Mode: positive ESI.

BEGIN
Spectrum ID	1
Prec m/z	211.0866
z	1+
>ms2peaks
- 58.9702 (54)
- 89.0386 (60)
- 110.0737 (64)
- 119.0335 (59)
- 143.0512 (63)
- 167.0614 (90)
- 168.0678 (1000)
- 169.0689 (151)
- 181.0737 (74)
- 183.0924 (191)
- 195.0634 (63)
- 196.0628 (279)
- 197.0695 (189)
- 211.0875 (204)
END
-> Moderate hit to Pyocyanin, Cn1c2cccc(=O)c-2nc2ccccc21; C13H10N2O as [M+H]+. The formula is firmer than the structure. Ambiguous: 2-Methoxyphenazine (COc1ccc2nc3ccccc3nc2c1) fits too. Retention 61 s.

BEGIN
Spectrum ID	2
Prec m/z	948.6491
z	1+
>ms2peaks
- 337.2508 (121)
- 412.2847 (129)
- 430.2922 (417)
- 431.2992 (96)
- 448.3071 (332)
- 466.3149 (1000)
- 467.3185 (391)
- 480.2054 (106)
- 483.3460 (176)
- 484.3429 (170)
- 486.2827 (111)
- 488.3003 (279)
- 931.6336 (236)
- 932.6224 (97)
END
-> Ion formula C52H90N3O12+; adduct and structure open. This ion alone may not settle the call. Retention 304 s.

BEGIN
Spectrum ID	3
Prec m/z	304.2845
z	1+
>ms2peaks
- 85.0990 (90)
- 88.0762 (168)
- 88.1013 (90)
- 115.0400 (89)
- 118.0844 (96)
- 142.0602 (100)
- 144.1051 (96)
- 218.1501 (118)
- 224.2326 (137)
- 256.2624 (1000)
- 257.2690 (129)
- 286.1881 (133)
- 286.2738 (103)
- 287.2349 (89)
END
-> Ion formula C17H38NO3+; adduct and structure open. Retention 364 s.

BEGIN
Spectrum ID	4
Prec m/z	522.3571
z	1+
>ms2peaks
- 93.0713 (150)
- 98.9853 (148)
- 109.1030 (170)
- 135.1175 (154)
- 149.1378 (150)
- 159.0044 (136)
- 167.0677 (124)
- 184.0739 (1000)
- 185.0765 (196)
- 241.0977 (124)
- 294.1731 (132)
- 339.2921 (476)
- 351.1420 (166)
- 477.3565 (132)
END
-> Level 3: LPC 18:1 | C26H52NO7P | [M+H]+. Retention 405 s.

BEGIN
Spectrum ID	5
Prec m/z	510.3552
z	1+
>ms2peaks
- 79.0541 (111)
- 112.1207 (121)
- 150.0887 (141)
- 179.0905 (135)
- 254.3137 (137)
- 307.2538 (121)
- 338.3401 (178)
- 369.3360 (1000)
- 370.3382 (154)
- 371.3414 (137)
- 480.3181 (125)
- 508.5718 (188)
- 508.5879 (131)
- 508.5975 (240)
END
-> lysophosphatidylethanolamine; LPE 20:0; C25H52NO7P; [M+H]+. The spectrum gives chain length, not branching or attachment site. Retention 488 s.

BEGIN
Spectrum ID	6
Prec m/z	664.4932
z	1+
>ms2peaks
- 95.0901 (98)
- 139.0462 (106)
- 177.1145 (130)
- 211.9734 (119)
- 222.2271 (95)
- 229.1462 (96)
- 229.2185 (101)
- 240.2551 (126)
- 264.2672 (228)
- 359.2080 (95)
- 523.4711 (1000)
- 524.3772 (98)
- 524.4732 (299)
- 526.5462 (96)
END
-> Level 3: PE 30:0 | C35H70NO8P | [M+H]+. Retention 573 s.

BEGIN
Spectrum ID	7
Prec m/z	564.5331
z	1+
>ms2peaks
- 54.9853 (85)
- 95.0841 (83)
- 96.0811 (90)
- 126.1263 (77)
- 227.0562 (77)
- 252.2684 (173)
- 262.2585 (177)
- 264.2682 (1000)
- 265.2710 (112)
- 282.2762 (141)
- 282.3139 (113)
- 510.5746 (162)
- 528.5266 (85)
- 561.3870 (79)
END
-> Level 3: Cer 18:1;O2/18:1 | C36H69NO3 | [M+H]+. Retention 785 s.

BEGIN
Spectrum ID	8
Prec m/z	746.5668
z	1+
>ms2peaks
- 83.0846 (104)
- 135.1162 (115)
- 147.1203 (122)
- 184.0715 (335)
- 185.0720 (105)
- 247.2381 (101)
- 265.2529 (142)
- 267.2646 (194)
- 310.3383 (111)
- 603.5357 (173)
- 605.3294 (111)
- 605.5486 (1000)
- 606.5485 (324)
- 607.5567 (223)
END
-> Ion formula C41H81NO8P+; adduct and structure open. Likely class: Glycerophospholipids. Retention 790 s.

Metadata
Sample origin: Pseudomonas aeruginosa
Mass spectrometer: maXis
Run details: strain: PACF08; treatment: no bicarbonate (control)
Title: Bicarbonate and Pseudomonas 3D
Accession: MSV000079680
